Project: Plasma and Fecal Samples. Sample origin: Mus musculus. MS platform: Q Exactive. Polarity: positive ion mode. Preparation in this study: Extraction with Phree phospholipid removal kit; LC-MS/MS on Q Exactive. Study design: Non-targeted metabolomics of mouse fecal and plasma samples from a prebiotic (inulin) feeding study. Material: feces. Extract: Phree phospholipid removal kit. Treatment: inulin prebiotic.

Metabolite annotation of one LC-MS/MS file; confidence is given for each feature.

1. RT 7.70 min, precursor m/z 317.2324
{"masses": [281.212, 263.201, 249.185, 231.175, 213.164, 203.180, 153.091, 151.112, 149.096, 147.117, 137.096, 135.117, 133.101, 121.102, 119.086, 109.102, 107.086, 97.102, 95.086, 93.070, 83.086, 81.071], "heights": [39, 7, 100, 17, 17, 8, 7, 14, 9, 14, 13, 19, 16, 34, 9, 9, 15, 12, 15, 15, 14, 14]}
Ion C17H33O5+, likely [M+H]+ of C17H32O5; structure open. Estimated probability 0.98.
Annotated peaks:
- 81.071: C6H9+
- 83.086: C6H11+
- 93.070: C7H9+
- 95.086: C7H11+
- 97.102: C7H13+
- 107.086: C8H11+
- 109.102: C8H13+
- 119.086: C9H11+
- 121.102: C9H13+
- 133.101: C10H13+
- 135.117: C10H15+
- 137.096: C9H13O+
- 147.117: C11H15+
- 149.096: C10H13O+
- 151.112: C10H15O+
- 153.091: C9H13O2+
- 203.180: C15H23+
- 213.164: C16H21+
- 231.175: C16H23O+ loss of CH10O4
- 249.185: C16H25O2+ loss of CH8O3
- 263.201: C17H27O2+ loss of 3 H2O
- 281.212: C17H29O3+ loss of 2 H2O

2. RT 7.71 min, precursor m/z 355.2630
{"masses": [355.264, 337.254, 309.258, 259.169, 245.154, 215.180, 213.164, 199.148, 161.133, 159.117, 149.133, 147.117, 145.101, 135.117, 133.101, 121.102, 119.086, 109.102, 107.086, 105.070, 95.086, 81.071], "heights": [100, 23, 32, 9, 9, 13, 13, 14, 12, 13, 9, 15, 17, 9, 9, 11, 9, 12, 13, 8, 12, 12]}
Composition C24H35O2+; not identified further. Class: Steroids and steroid derivatives. Estimated probability 1.00.
Annotated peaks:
- 81.071: C6H9+
- 95.086: C7H11+
- 105.070: C8H9+
- 107.086: C8H11+
- 109.102: C8H13+
- 119.086: C9H11+
- 121.102: C9H13+
- 133.101: C10H13+
- 135.117: C10H15+
- 145.101: C11H13+
- 147.117: C11H15+
- 149.133: C11H17+
- 159.117: C12H15+
- 161.133: C12H17+
- 199.148: C15H19+
- 213.164: C16H21+
- 215.180: C16H23+
- 245.154: C16H21O2+
- 259.169: C17H23O2+ loss of C7H12
- 309.258: C23H33+ loss of CH2O2
- 337.254: C24H33O+ loss of H2O
- 355.264: precursor

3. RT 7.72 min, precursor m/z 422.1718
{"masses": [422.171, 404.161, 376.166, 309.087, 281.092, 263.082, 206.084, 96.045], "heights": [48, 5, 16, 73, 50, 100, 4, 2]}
Ion C23H24N3O5+, likely [M+H]+ of C23H23N3O5; structure open. Estimated probability 0.88.
Ranked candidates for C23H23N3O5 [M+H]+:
- CC(C)CC(NC(=O)c1cc2c([nH]c3ccccc32)c(-c2ccc(CO)o2)n1)C(=O)O (in silico) 0.11
- CCC(C)C(NC(=O)c1cc2c([nH]c3ccccc32)c(-c2ccc(CO)o2)n1)C(=O)O (in silico) 0.08
- none of these 0.81
Annotated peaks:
- 263.082: C16H11N2O2+
- 281.092: C16H13N2O3+
- 309.087: C17H13N2O4+
- 376.166: C22H22N3O3+ loss of CH2O2
- 404.161: C23H22N3O4+ loss of H2O
- 422.171: precursor

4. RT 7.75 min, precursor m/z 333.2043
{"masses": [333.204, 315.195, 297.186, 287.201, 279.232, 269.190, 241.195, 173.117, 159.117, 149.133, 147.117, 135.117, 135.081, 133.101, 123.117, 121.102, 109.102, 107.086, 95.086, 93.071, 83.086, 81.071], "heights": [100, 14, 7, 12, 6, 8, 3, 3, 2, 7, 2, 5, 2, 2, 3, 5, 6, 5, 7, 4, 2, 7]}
C20H28O4, [M+H]+: pinusolidic acid or an isomer (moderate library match). C12(C)CCCC(C)(C(=O)O)C1CCC(=C)C2CCC1=CCOC1=O. Belongs to Lipids and lipid-like molecules / Prenol lipids.
Annotated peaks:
- 81.071: C6H9+
- 93.071: C7H9+
- 95.086: C7H11+
- 107.086: C8H11+
- 109.102: C8H13+
- 121.102: C9H13+
- 123.117: C9H15+
- 133.101: C10H13+
- 135.117: C10H15+
- 147.117: C11H15+
- 149.133: C11H17+
- 159.117: C12H15+
- 269.190: C19H25O+ loss of CH2O2 + H2O
- 287.201: C19H27O2+ loss of CH2O2
- 297.186: C20H25O2+ loss of 2 H2O
- 315.195: C20H27O3+ loss of H2O
- 333.204: precursor

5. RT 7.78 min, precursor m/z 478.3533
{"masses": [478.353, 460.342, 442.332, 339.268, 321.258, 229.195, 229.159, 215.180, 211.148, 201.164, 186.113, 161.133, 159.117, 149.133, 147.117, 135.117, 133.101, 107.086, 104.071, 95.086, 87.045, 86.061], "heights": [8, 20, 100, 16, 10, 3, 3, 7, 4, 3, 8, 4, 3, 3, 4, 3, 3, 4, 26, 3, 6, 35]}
Ion C28H48NO5+, likely [M+H]+ of C28H47NO5; structure open. Class: Steroids and steroid derivatives. Estimated probability 0.95.
Ranked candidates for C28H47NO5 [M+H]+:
- CC(CCC(=O)NCCCC(=O)O)C1CCC2C3CCC4CC(O)CCC4(C)C3CC(O)C12C (in silico) 0.12
- none of these 0.88
Annotated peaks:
- 86.061: C4H8NO+
- 87.045: C4H7O2+
- 104.071: C4H10NO2+
- 161.133: C12H17+
- 186.113: C9H16NO3+
- 215.180: C16H23+
- 442.332: C28H44NO3+ loss of 2 H2O
- 460.342: C28H46NO4+ loss of H2O
- 478.353: precursor

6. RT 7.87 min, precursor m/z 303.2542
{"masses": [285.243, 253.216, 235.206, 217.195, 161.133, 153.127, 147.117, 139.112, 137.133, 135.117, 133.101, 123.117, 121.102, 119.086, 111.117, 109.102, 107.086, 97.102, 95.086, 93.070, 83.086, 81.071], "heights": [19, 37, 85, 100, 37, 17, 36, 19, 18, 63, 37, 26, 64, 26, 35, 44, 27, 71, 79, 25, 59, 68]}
Ion C17H35O4+, likely [M+H]+ of C17H34O4; structure open. Class: Fatty Acyls. Estimated probability 0.99.
Ranked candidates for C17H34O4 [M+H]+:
- methyl 10,16-dihydroxyhexadecanoate, COC(=O)CCCCCCCCC(O)CCCCCCO 0.28
- methyl 9,16-dihydroxyhexadecanoate, COC(=O)CCCCCCCC(O)CCCCCCCO 0.14
- methyl 7,16-dihydroxyhexadecanoate, COC(=O)CCCCCC(O)CCCCCCCCCO 0.04
- methyl 8,16-dihydroxyhexadecanoate, COC(=O)CCCCCCC(O)CCCCCCCCO 0.03
- none of these 0.51
Annotated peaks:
- 81.071: C6H9+
- 83.086: C6H11+
- 93.070: C7H9+
- 95.086: C7H11+
- 97.102: C7H13+
- 107.086: C8H11+
- 109.102: C8H13+
- 111.117: C8H15+
- 119.086: C9H11+
- 121.102: C9H13+
- 123.117: C9H15+
- 133.101: C10H13+
- 135.117: C10H15+
- 137.133: C10H17+
- 139.112: C9H15O+
- 147.117: C11H15+
- 153.127: C10H17O+
- 161.133: C12H17+
- 217.195: C16H25+ loss of CH10O4
- 235.206: C16H27O+ loss of CH8O3
- 253.216: C16H29O2+ loss of CH6O2
- 285.243: C17H33O3+ loss of H2O

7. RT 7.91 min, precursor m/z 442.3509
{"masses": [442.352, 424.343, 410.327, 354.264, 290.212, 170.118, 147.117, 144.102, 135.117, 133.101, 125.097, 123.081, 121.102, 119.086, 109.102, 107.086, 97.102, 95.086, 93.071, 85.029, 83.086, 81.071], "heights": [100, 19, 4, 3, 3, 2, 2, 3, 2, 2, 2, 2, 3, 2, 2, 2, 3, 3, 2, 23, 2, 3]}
Level 3: CAR 18:1;O | C25H47NO5 | [M+H]+.
Annotated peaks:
- 81.071: C6H9+
- 83.086: C6H11+
- 85.029: C4H5O2+
- 93.071: C7H9+
- 95.086: C7H11+
- 97.102: C7H13+
- 107.086: C8H11+
- 109.102: C8H13+
- 119.086: C9H11+
- 121.102: C9H13+
- 123.081: C8H11O+
- 125.097: C8H13O+
- 133.101: C10H13+
- 135.117: C10H15+
- 144.102: C7H14NO2+
- 147.117: C11H15+
- 170.118: C9H16NO2+
- 354.264: C20H36NO4+ loss of C5H12O
- 410.327: C24H44NO4+ loss of CH4O
- 424.343: C25H46NO4+ loss of H2O
- 442.352: precursor

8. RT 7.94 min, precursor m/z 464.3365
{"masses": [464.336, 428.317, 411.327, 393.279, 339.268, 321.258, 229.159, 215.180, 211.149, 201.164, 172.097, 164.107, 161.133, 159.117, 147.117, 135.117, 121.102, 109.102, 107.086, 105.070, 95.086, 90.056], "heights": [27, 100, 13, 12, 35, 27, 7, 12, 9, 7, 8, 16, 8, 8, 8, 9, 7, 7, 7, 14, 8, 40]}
[M+H]+ of Ala-DCA (C27H45NO5); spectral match. CC(CCC(=O)NC(C)C(=O)O)C1CCC2C3CCC4CC(O)CCC4(C)C3CC(O)C12C Alternative with the same formula: Ala-HDCA (CC(NC(=O)CCC(C)C1CCC2C3CC(O)C4CC(O)CCC4(C)C3CCC12C)C(=O)O).
Annotated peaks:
- 90.056: C3H8NO2+
- 95.086: C7H11+
- 105.070: C8H9+
- 107.086: C8H11+
- 109.102: C8H13+
- 121.102: C9H13+
- 135.117: C10H15+
- 147.117: C11H15+
- 159.117: C12H15+
- 161.133: C12H17+
- 172.097: C8H14NO3+
- 201.164: C15H21+
- 211.149: C16H19+
- 215.180: C16H23+
- 229.159: C16H21O+
- 321.258: C24H33+
- 339.268: C24H35O+
- 428.317: C27H42NO3+ loss of 2 H2O
- 464.336: precursor

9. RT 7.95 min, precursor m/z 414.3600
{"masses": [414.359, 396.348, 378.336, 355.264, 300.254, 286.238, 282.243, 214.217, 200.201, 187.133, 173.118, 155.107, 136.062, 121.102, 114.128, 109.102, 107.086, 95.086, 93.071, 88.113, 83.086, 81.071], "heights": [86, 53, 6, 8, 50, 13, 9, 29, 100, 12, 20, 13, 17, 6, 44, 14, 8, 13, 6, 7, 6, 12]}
Composition C24H48NO4+; not identified further. Estimated probability 0.96.
Annotated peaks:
- 81.071: C6H9+
- 83.086: C6H11+
- 88.113: C5H14N+
- 93.071: C7H9+
- 95.086: C7H11+
- 107.086: C8H11+
- 109.102: C8H13+
- 114.128: C7H16N+
- 121.102: C9H13+
- 155.107: C9H15O2+
- 173.118: C9H17O3+
- 187.133: C10H19O3+
- 200.201: C12H26NO+
- 214.217: C13H28NO+
- 282.243: C17H32NO2+
- 286.238: C16H32NO3+
- 300.254: C17H34NO3+
- 378.336: C24H44NO2+ loss of 2 H2O
- 396.348: C24H46NO3+ loss of H2O
- 414.359: precursor

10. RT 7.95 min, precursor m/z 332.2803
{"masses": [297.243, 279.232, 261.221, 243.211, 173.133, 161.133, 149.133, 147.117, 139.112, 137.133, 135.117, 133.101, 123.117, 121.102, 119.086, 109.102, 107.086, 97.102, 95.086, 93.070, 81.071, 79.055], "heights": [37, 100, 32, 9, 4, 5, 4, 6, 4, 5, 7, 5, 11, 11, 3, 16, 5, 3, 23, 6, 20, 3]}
Ion C18H38NO4+, likely [M+NH4]+ of C18H34O4; structure open. Estimated probability 0.97.
Annotated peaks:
- 81.071: C6H9+
- 93.070: C7H9+
- 95.086: C7H11+
- 107.086: C8H11+
- 109.102: C8H13+
- 121.102: C9H13+
- 123.117: C9H15+
- 133.101: C10H13+
- 135.117: C10H15+
- 137.133: C10H17+
- 147.117: C11H15+
- 161.133: C12H17+
- 243.211: C18H27+ loss of H11NO4
- 261.221: C18H29O+ loss of H9NO3
- 279.232: C18H31O2+ loss of 2 H2O + NH3
- 297.243: C18H33O3+ loss of H2O + NH3

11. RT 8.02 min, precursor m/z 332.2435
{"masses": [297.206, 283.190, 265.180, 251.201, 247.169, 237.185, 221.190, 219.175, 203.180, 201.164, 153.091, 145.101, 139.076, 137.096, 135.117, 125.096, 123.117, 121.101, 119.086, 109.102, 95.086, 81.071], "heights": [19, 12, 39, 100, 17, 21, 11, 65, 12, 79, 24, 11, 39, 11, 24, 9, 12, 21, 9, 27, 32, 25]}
Composition C17H34NO5+; not identified further. Estimated probability 1.00.
Annotated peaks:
- 81.071: C6H9+
- 95.086: C7H11+
- 109.102: C8H13+
- 119.086: C9H11+
- 121.101: C9H13+
- 123.117: C9H15+
- 125.096: C8H13O+
- 135.117: C10H15+
- 137.096: C9H13O+
- 139.076: C8H11O2+
- 145.101: C11H13+
- 153.091: C9H13O2+
- 201.164: C15H21+
- 203.180: C15H23+
- 219.175: C15H23O+
- 221.190: C15H25O+
- 237.185: C15H25O2+ loss of C2H9NO3
- 247.169: C16H23O2+ loss of CH11NO3
- 251.201: C16H27O2+ loss of CH7NO3
- 265.180: C16H25O3+ loss of CH9NO2
- 283.190: C16H27O4+ loss of CH7NO
- 297.206: C17H29O4+ loss of H2O + NH3

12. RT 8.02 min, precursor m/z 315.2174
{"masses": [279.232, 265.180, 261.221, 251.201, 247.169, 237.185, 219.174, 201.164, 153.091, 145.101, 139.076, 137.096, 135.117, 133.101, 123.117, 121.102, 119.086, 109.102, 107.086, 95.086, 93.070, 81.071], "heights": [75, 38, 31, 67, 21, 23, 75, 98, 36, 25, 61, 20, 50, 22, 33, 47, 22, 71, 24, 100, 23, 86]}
Ion C17H31O5+, likely [M+H]+ of C17H30O5; structure open. Estimated probability 0.96.
Annotated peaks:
- 81.071: C6H9+
- 93.070: C7H9+
- 95.086: C7H11+
- 107.086: C8H11+
- 109.102: C8H13+
- 119.086: C9H11+
- 121.102: C9H13+
- 123.117: C9H15+
- 133.101: C10H13+
- 135.117: C10H15+
- 137.096: C9H13O+
- 139.076: C8H11O2+
- 145.101: C11H13+
- 153.091: C9H13O2+
- 201.164: C15H21+
- 219.174: C15H23O+ loss of C2H8O4
- 237.185: C15H25O2+ loss of C2H6O3
- 247.169: C16H23O2+ loss of CH8O3
- 251.201: C16H27O2+ loss of CH2O2 + H2O
- 265.180: C16H25O3+ loss of CH6O2

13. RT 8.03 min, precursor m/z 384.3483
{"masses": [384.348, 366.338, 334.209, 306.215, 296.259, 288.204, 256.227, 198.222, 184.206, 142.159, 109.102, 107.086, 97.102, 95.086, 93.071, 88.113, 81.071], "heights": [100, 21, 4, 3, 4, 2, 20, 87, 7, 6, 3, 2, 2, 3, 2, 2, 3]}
Composition C23H46NO3+; not identified further. Estimated probability 0.98.
Annotated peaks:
- 142.159: C9H20N+
- 184.206: C12H26N+
- 198.222: C13H28N+
- 256.227: C15H30NO2+
- 296.259: C18H34NO2+ loss of C5H12O
- 366.338: C23H44NO2+ loss of H2O
- 384.348: precursor

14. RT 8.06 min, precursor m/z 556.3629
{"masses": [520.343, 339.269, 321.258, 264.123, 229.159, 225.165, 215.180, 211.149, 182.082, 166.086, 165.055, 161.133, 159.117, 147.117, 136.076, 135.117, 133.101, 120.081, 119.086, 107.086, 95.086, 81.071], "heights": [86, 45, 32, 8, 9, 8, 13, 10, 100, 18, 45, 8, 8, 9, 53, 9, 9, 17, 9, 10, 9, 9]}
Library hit: Tyr-DCA; C33H49NO6; [M+H]+; CC(CCC(=O)NC(Cc1ccc(O)cc1)C(=O)O)C1CCC2C3CCC4CC(O)CCC4(C)C3CC(O)C12C. The isomer Tyr-CDCA (CC(CCC(=O)NC(Cc1ccc(O)cc1)C(=O)O)C1CCC2C3C(O)CC4CC(O)CCC4(C)C3CCC12C) fits about as well.
Annotated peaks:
- 81.071: C6H9+
- 95.086: C7H11+
- 107.086: C8H11+
- 119.086: C9H11+
- 133.101: C10H13+
- 135.117: C10H15+
- 136.076: C8H10NO+
- 147.117: C11H15+
- 159.117: C12H15+
- 161.133: C12H17+
- 165.055: C9H9O3+
- 182.082: C9H12NO3+
- 211.149: C16H19+
- 215.180: C16H23+
- 225.165: C17H21+
- 229.159: C16H21O+
- 264.123: C14H18NO4+
- 321.258: C24H33+
- 339.269: C24H35O+
- 520.343: C33H46NO4+ loss of 2 H2O

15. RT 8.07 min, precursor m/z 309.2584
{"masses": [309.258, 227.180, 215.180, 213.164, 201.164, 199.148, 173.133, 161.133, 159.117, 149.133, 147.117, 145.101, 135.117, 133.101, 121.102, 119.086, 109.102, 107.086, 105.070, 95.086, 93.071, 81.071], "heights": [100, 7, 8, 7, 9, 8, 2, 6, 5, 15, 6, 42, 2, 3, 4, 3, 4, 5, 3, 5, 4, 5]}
Composition C23H33+; not identified further. Possibly formed in the source. Estimated probability 0.95.
Annotated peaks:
- 81.071: C6H9+
- 93.071: C7H9+
- 95.086: C7H11+
- 105.070: C8H9+
- 107.086: C8H11+
- 109.102: C8H13+
- 119.086: C9H11+
- 121.102: C9H13+
- 133.101: C10H13+
- 135.117: C10H15+
- 145.101: C11H13+
- 147.117: C11H15+
- 149.133: C11H17+
- 159.117: C12H15+
- 161.133: C12H17+
- 173.133: C13H17+
- 199.148: C15H19+
- 201.164: C15H21+
- 213.164: C16H21+ loss of C7H12
- 215.180: C16H23+ loss of C7H10
- 227.180: C17H23+ loss of C6H10
- 309.258: precursor

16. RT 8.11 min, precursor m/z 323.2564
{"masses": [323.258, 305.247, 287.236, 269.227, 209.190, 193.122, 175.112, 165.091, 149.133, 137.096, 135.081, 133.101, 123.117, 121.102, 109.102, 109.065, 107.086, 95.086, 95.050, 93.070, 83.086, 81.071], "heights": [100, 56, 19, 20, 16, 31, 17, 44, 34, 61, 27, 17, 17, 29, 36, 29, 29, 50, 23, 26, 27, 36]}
Composition C20H35O3+; not identified further. Estimated probability 1.00.
Annotated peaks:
- 81.071: C6H9+
- 83.086: C6H11+
- 93.070: C7H9+
- 95.050: C6H7O+
- 95.086: C7H11+
- 107.086: C8H11+
- 109.065: C7H9O+
- 109.102: C8H13+
- 121.102: C9H13+
- 123.117: C9H15+
- 133.101: C10H13+
- 135.081: C9H11O+
- 137.096: C9H13O+
- 149.133: C11H17+
- 165.091: C10H13O2+
- 175.112: C12H15O+
- 193.122: C12H17O2+
- 209.190: C14H25O+
- 269.227: C20H29+ loss of 3 H2O
- 287.236: C20H31O+ loss of 2 H2O
- 305.247: C20H33O2+ loss of H2O
- 323.258: precursor

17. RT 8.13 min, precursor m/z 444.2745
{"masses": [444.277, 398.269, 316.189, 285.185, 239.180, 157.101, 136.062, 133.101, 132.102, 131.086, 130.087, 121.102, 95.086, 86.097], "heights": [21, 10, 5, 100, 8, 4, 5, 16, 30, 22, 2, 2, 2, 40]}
Ion C26H38NO5+, likely [M+H]+ of C26H37NO5; structure open. Class: Prenol lipids. Estimated probability 0.86.
Ranked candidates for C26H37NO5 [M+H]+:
- CCC(C)C(NC(=O)C(C)c1ccc2c(c1)CCC1C(C)(C(=O)O)CCCC21C)C(=O)O (in silico) 0.10
- none of these 0.90
Annotated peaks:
- 86.097: C5H12N+
- 131.086: C10H11+
- 132.102: C6H14NO2+
- 133.101: C10H13+
- 239.180: C18H23+
- 285.185: C19H25O2+
- 398.269: C25H36NO3+ loss of CH2O2
- 444.277: precursor

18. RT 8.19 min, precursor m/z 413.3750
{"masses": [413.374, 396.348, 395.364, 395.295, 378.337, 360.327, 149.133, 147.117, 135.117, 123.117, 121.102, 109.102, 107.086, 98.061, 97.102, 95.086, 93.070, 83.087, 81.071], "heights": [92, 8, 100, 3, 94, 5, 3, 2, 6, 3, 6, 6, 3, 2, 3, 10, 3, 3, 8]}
Ion C24H49N2O3+, likely [M+H]+ of C24H48N2O3; structure open. Estimated probability 0.95.
Annotated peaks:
- 95.086: C7H11+
- 109.102: C8H13+
- 121.102: C9H13+
- 135.117: C10H15+
- 360.327: C24H42NO+ loss of 2 H2O + NH3
- 378.337: C24H44NO2+ loss of H2O + NH3
- 395.364: C24H47N2O2+ loss of H2O
- 396.348: C24H46NO3+ loss of NH3
- 413.374: precursor

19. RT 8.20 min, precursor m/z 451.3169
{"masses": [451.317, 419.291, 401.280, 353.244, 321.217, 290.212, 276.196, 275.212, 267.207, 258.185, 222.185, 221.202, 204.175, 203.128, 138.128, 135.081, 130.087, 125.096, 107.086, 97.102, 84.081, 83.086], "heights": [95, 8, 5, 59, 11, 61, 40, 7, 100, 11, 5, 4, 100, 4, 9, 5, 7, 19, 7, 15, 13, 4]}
Ion C25H43N2O5+, likely [M+H]+ of C25H42N2O5; structure open. Estimated probability 0.74.
Annotated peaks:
- 84.081: C5H10N+
- 97.102: C7H13+
- 107.086: C8H11+
- 125.096: C8H13O+
- 130.087: C6H12NO2+
- 135.081: C9H11O+
- 138.128: C9H16N+
- 203.128: C10H19O4+
- 204.175: C14H22N+
- 221.202: C14H25N2+
- 222.185: C14H24NO+
- 258.185: C17H24NO+
- 267.207: C15H27N2O2+
- 275.212: C17H27N2O+
- 276.196: C17H26NO2+
- 290.212: C18H28NO2+
- 321.217: C18H29N2O3+
- 353.244: C19H33N2O4+ loss of C6H10O
- 401.280: C24H37N2O3+ loss of CH6O2
- 419.291: C24H39N2O4+ loss of CH4O
- 451.317: precursor

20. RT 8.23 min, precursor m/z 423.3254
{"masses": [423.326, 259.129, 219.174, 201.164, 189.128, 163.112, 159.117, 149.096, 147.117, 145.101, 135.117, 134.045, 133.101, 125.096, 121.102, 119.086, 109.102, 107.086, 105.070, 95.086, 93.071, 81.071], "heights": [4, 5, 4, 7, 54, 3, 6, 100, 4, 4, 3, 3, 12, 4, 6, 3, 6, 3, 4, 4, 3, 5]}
Composition C29H43O2+; not identified further. Class: Prenol lipids. Estimated probability 0.99.
Annotated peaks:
- 81.071: C6H9+
- 95.086: C7H11+
- 109.102: C8H13+
- 121.102: C9H13+
- 125.096: C8H13O+
- 133.101: C10H13+
- 149.096: C10H13O+
- 159.117: C12H15+
- 189.128: C13H17O+
- 201.164: C15H21+
- 423.326: precursor

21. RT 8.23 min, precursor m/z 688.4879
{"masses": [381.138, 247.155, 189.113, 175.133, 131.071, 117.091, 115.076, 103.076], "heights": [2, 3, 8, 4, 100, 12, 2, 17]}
Ion C33H70NO13+, likely [M+NH4]+ of C33H66O13; structure open. Estimated probability 0.97.
Ranked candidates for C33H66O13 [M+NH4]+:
- CC(O)COC(C)COC(C)COC(C)COC(C)COC(C)COC(C)COC(C)COC(C)COC(C)COC(C)C(=O)O (in silico) 0.12
- CC(O)COC(C)COC(C)COC(C)COC(C)COC(C)COC(C)COC(C)COC(C)COC(C)COCCC(=O)O 0.06
- none of these 0.82
Annotated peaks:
- 103.076: C5H11O2+
- 117.091: C6H13O2+
- 131.071: C6H11O3+
- 175.133: C9H19O3+
- 189.113: C9H17O4+

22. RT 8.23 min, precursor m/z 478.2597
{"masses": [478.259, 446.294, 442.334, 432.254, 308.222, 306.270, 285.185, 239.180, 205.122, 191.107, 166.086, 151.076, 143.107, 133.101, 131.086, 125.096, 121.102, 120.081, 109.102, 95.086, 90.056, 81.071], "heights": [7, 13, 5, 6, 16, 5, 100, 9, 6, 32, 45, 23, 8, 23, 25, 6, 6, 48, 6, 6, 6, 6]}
Ion C29H36NO5+, likely [M+H]+ of C29H35NO5; structure open. Estimated probability 0.79.
Annotated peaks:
- 81.071: C6H9+
- 90.056: C3H8NO2+
- 95.086: C7H11+
- 109.102: C8H13+
- 120.081: C8H10N+
- 121.102: C9H13+
- 125.096: C8H13O+
- 131.086: C10H11+
- 133.101: C10H13+
- 143.107: C8H15O2+
- 151.076: C9H11O2+
- 166.086: C9H12NO2+
- 191.107: C12H15O2+
- 205.122: C13H17O2+
- 239.180: C18H23+
- 285.185: C19H25O2+
- 308.222: C18H30NO3+
- 432.254: C28H34NO3+ loss of CH2O2
- 478.259: precursor

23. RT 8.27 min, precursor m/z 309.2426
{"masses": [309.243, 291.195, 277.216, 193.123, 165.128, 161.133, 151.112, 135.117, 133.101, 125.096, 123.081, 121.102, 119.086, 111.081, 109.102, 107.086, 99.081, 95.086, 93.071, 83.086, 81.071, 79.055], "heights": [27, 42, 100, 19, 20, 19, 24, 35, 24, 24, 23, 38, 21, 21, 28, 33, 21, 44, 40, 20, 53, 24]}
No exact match. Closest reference: FA 20:3 ([M+H]+ 307.2632), shifted by +1.9793 (+O -CH2). Likely C19H32O3, observed as [M+H]+. Treat the relationship as a lead only.
Annotated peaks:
- 79.055: C6H7+
- 81.071: C6H9+
- 83.086: C6H11+
- 93.071: C7H9+
- 95.086: C7H11+
- 99.081: C6H11O+
- 107.086: C8H11+
- 109.102: C8H13+
- 111.081: C7H11O+
- 119.086: C9H11+
- 121.102: C9H13+
- 123.081: C8H11O+
- 125.096: C8H13O+
- 133.101: C10H13+
- 135.117: C10H15+
- 151.112: C10H15O+
- 161.133: C12H17+
- 165.128: C11H17O+
- 193.123: C12H17O2+
- 309.243: precursor

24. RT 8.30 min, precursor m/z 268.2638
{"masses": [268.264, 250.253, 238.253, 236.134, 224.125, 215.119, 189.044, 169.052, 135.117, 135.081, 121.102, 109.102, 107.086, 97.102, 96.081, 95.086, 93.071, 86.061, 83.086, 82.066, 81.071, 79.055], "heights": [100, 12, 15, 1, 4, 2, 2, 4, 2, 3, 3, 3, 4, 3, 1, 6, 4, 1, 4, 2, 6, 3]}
Composition C17H34NO+; not identified further. Estimated probability 1.00.
Annotated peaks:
- 79.055: C6H7+
- 81.071: C6H9+
- 82.066: C5H8N+
- 83.086: C6H11+
- 86.061: C4H8NO+
- 93.071: C7H9+
- 95.086: C7H11+
- 96.081: C6H10N+
- 97.102: C7H13+
- 107.086: C8H11+
- 109.102: C8H13+
- 121.102: C9H13+
- 135.117: C10H15+
- 238.253: C16H32N+ loss of CH2O
- 250.253: C17H32N+ loss of H2O
- 268.264: precursor

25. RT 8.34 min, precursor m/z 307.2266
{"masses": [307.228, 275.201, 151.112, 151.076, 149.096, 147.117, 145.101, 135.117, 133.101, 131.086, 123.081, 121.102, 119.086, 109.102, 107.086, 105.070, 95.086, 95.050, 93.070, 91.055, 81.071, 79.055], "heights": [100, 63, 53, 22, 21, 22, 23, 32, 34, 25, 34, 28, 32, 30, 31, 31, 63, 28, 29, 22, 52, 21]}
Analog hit: FA 18:3;O2 | [M+H-H2O]+ | delta +14.0157 | +CH2. Ion formula C19H31O3+. Probably one more CH2 (methylated form or homolog); the site is not known. The scaffold is a hypothesis.
Annotated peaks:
- 79.055: C6H7+
- 81.071: C6H9+
- 91.055: C7H7+
- 93.070: C7H9+
- 95.050: C6H7O+
- 95.086: C7H11+
- 105.070: C8H9+
- 107.086: C8H11+
- 109.102: C8H13+
- 119.086: C9H11+
- 121.102: C9H13+
- 123.081: C8H11O+
- 131.086: C10H11+
- 133.101: C10H13+
- 135.117: C10H15+
- 145.101: C11H13+
- 147.117: C11H15+
- 149.096: C10H13O+
- 151.112: C10H15O+
- 275.201: C18H27O2+ loss of CH4O
- 307.228: precursor
